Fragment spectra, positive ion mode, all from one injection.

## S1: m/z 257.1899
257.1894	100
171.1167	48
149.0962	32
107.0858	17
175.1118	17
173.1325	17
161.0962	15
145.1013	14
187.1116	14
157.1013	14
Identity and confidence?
Composition C18H25O+; not identified further. Retention time: 459 s.
Peak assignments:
- 257.1894 = C18H25O+ (precursor)
- 187.1116 = C13H15O+ loss of C5H10
- 175.1118 = C12H15O+ loss of C6H10
- 173.1325 = C13H17+ loss of C5H8O
- 171.1167 = C13H15+ loss of C5H10O
- 161.0962 = C11H13O+ loss of C7H12
- 157.1013 = C12H13+ loss of C6H12O
- 107.0858 = C8H11+ loss of C10H14O

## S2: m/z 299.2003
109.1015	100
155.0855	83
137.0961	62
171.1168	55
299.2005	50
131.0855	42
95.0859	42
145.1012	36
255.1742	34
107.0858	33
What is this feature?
Composition C20H27O2+; not identified further. Retention time: 461 s.
Peak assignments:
- 299.2005 = C20H27O2+ (precursor)
- 255.1742 = C18H23O+ loss of C2H4O
- 171.1168 = C13H15+ loss of C7H12O2
- 155.0855 = C12H11+ loss of C8H16O2
- 137.0961 = C9H13O+ loss of C11H14O
- 109.1015 = C8H13+ loss of C12H14O2
- 107.0858 = C8H11+ loss of C12H16O2
- 95.0859 = C7H11+

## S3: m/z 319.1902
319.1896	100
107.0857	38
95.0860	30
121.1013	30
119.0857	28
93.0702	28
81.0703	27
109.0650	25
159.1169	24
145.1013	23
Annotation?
Composition C19H27O4+; not identified further. Retention time: 474 s.
Peak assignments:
- 319.1896 = C19H27O4+ (precursor)
- 119.0857 = C9H11+
- 109.0650 = C7H9O+
- 107.0857 = C8H11+
- 95.0860 = C7H11+
- 93.0702 = C7H9+
- 81.0703 = C6H9+

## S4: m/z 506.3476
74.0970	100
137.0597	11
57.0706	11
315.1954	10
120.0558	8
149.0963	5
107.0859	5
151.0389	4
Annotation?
Composition C29H48NO6+; not identified further. Retention time: 479 s.
Peak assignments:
- 315.1954 = C20H27O3+ loss of C9H21NO3
- 151.0389 = C8H7O3+
- 137.0597 = C8H9O2+
- 107.0859 = C8H11+
- 57.0706 = C4H9+

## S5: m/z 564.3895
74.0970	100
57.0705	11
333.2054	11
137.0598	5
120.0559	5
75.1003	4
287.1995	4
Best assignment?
Not annotated. Retention time: 483 s.

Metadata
Source given for the study: environmental samples
Mass spectrometer: Q Exactive HF
Preparation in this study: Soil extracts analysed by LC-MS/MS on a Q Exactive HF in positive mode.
Sample: setting: forest; method: positive mode LC-MS/MS, Q Exactive HF; material: forest soil
Project: Tuebingen Forest Soil Meta-Metabolome
